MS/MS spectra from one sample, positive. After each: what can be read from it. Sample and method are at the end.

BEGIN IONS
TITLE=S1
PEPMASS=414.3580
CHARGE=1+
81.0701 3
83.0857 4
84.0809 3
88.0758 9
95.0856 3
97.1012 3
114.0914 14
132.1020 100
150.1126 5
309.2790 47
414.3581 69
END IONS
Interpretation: Ion formula C24H48NO4+; adduct and structure open. Class: Fatty Acyls. Eluted at 604 s.
Fragment ions: 83.0857 C6H11+ | 88.0758 C4H10NO+ | 114.0914 C6H12NO+ | 132.1020 C6H14NO2+ | 150.1126 C6H16NO3+ | 309.2790 C20H37O2+ | 414.3581 C24H48NO4+ precursor

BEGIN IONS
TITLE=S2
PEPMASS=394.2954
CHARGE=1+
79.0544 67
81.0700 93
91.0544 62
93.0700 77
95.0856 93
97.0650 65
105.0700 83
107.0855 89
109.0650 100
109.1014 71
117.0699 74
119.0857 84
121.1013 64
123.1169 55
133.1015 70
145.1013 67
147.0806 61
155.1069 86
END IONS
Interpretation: Ion C23H40NO4+, likely [M+NH4]+ of C23H36O4; structure open. Eluted at 595 s.
Fragment ions: 79.0544 C6H7+ | 81.0700 C6H9+ | 91.0544 C7H7+ | 93.0700 C7H9+ | 95.0856 C7H11+ | 97.0650 C6H9O+ | 105.0700 C8H9+ | 107.0855 C8H11+ | 109.0650 C7H9O+ | 109.1014 C8H13+ | 117.0699 C9H9+ | 119.0857 C9H11+ | 121.1013 C9H13+ | 123.1169 C9H15+ | 133.1015 C10H13+ | 145.1013 C11H13+ | 147.0806 C10H11O+ | 155.1069 C9H15O2+

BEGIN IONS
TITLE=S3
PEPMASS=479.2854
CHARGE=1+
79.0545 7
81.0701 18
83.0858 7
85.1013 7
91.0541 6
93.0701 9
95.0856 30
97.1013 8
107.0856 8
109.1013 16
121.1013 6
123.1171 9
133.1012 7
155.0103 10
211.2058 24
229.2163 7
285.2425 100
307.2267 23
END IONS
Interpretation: Ion C23H43O10+, likely [M+H]+ of C23H42O10; structure open. Eluted at 594 s.
Fragment ions: 79.0545 C6H7+ | 81.0701 C6H9+ | 83.0858 C6H11+ | 85.1013 C6H13+ | 91.0541 C7H7+ | 93.0701 C7H9+ | 95.0856 C7H11+ | 97.1013 C7H13+ | 107.0856 C8H11+ | 109.1013 C8H13+ | 121.1013 C9H13+ | 123.1171 C9H15+ | 133.1012 C10H13+ | 211.2058 C14H27O+ | 229.2163 C14H29O2+ | 285.2425 C17H33O3+

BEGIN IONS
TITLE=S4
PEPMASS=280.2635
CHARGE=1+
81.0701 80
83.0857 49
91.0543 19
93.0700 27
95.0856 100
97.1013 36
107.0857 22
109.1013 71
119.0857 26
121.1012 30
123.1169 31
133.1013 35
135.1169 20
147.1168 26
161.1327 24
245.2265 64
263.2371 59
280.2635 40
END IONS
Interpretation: Ion formula C18H34NO+; adduct and structure open. Eluted at 600 s.
Fragment ions: 81.0701 C6H9+ | 83.0857 C6H11+ | 91.0543 C7H7+ | 93.0700 C7H9+ | 95.0856 C7H11+ | 97.1013 C7H13+ | 107.0857 C8H11+ | 109.1013 C8H13+ | 119.0857 C9H11+ | 121.1012 C9H13+ | 123.1169 C9H15+ | 133.1013 C10H13+ | 135.1169 C10H15+ | 147.1168 C11H15+ | 245.2265 C18H29+ (H2O + NH3 lost) | 263.2371 C18H31O+ (NH3 lost) | 280.2635 C18H34NO+ precursor

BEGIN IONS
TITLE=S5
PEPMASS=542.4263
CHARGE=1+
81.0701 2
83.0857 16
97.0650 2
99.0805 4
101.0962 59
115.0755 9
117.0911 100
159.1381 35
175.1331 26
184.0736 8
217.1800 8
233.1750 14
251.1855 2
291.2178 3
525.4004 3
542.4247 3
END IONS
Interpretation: Ion C27H60NO9+, likely [M+NH4]+ of C27H56O9; structure open. Class: Organooxygen compounds. Eluted at 604 s.
Chance of each structure for C27H56O9 [M+NH4]+: CCCOC(C)COC(C)COC(C)COC(C)COC(C)COC(C)COC(C)COC(C)CO, p=17% | CC(O)COC(C)COC(C)COC(C)COC(C)COC(C)COC(C)COC(C)COC(C)C (in silico), p=10% | something else, p=73%
Fragment ions: 83.0857 C6H11+ | 101.0962 C6H13O+ | 115.0755 C6H11O2+ | 117.0911 C6H13O2+ | 159.1381 C9H19O2+ | 175.1331 C9H19O3+ | 217.1800 C12H25O3+ | 233.1750 C12H25O4+ | 542.4247 C27H60NO9+ precursor

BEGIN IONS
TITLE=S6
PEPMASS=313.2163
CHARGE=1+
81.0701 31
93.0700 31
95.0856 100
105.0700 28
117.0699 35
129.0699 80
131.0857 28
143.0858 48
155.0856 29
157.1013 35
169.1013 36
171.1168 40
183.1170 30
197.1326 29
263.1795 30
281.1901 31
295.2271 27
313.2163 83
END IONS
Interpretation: Ion formula C21H29O2+; adduct and structure open. Eluted at 595 s.
Fragment ions: 81.0701 C6H9+ | 93.0700 C7H9+ | 95.0856 C7H11+ | 105.0700 C8H9+ | 117.0699 C9H9+ | 129.0699 C10H9+ | 131.0857 C10H11+ | 143.0858 C11H11+ | 155.0856 C12H11+ | 157.1013 C12H13+ | 169.1013 C13H13+ | 171.1168 C13H15+ | 183.1170 C14H15+ | 197.1326 C15H17+ | 263.1795 C20H23+ (CH6O2 lost) | 281.1901 C20H25O+ (CH4O lost) | 313.2163 C21H29O2+ precursor

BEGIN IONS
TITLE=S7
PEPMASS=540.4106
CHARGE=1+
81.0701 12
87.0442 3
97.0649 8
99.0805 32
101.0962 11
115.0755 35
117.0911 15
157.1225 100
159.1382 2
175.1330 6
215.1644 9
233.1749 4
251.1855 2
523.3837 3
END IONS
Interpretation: Ion C27H58NO9+, likely [M+NH4]+ of C27H54O9; structure open. Class: Organooxygen compounds. Eluted at 597 s.
Chance of each structure for C27H54O9 [M+NH4]+: C=CCOCC(C)OCC(C)OCC(C)OCC(C)OCC(C)OCC(C)OCC(C)OCC(C)O (in silico), p=20% | something else, p=80%
Fragment ions: 81.0701 C6H9+ | 97.0649 C6H9O+ | 99.0805 C6H11O+ | 101.0962 C6H13O+ | 115.0755 C6H11O2+ | 117.0911 C6H13O2+ | 157.1225 C9H17O2+ | 175.1330 C9H19O3+ | 215.1644 C12H23O3+ | 233.1749 C12H25O4+

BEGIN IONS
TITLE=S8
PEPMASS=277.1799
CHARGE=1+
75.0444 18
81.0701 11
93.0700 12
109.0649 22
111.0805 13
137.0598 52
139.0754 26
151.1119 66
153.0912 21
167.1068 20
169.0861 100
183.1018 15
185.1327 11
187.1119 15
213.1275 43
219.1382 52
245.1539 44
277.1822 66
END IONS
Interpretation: No confident match or formula. Eluted at 597 s.

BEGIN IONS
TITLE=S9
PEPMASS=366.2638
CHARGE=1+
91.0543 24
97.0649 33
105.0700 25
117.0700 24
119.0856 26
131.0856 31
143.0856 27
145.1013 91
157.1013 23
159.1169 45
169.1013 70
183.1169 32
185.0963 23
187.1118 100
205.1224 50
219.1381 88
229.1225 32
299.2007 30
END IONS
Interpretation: Ion C21H36NO4+, likely [M+NH4]+ of C21H32O4; structure open. Eluted at 599 s.
Fragment ions: 91.0543 C7H7+ | 97.0649 C6H9O+ | 105.0700 C8H9+ | 117.0700 C9H9+ | 119.0856 C9H11+ | 131.0856 C10H11+ | 143.0856 C11H11+ | 145.1013 C11H13+ | 157.1013 C12H13+ | 159.1169 C12H15+ | 169.1013 C13H13+ | 183.1169 C14H15+ | 185.0963 C13H13O+ | 187.1118 C13H15O+ | 205.1224 C13H17O2+ | 219.1381 C14H19O2+ | 299.2007 C20H27O2+ (CH9NO2 lost)

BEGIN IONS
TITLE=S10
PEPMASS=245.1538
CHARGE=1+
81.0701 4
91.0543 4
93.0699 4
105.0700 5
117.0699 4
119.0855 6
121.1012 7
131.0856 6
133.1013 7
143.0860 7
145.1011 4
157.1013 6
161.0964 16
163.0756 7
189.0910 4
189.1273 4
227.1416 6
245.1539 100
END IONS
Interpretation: Ion formula C16H21O2+; adduct and structure open. Possibly formed in the source. Eluted at 605 s.
Fragment ions: 81.0701 C6H9+ | 91.0543 C7H7+ | 93.0699 C7H9+ | 105.0700 C8H9+ | 117.0699 C9H9+ | 119.0855 C9H11+ | 121.1012 C9H13+ | 131.0856 C10H11+ | 133.1013 C10H13+ | 143.0860 C11H11+ | 145.1011 C11H13+ | 157.1013 C12H13+ (C4H8O2 lost) | 161.0964 C11H13O+ (C5H8O lost) | 163.0756 C10H11O2+ (C6H10 lost) | 189.0910 C12H13O2+ (C4H8 lost) | 189.1273 C13H17O+ (C3H4O lost) | 245.1539 C16H21O2+ precursor

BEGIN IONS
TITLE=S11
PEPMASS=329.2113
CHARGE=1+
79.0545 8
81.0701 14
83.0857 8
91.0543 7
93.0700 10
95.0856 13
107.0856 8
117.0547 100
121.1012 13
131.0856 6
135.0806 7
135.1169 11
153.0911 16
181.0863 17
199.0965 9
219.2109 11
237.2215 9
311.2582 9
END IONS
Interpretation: Ion formula C21H29O3+; adduct and structure open. Eluted at 605 s.
Fragment ions: 79.0545 C6H7+ | 81.0701 C6H9+ | 83.0857 C6H11+ | 91.0543 C7H7+ | 93.0700 C7H9+ | 95.0856 C7H11+ | 107.0856 C8H11+ | 117.0547 C5H9O3+ | 121.1012 C9H13+ | 131.0856 C10H11+ | 135.0806 C9H11O+ | 135.1169 C10H15+ | 153.0911 C9H13O2+ | 181.0863 C10H13O3+

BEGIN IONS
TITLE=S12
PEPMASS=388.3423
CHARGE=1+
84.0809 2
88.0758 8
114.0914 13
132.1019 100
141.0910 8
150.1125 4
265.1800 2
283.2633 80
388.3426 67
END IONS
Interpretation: Ion formula C22H46NO4+; adduct and structure open. Class: Fatty Acyls. Eluted at 596 s.
Fragment ions: 88.0758 C4H10NO+ | 114.0914 C6H12NO+ | 132.1019 C6H14NO2+ | 141.0910 C8H13O2+ | 283.2633 C18H35O2+ | 388.3426 C22H46NO4+ precursor

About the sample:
Source given for the study: Ocean Environmental Samples
Mass spectrometer: Q Exactive
Method: Q Exactive
Title: 220420 EcoHABMBARI0421 EnvMetabOrbi
Keywords: Ocean
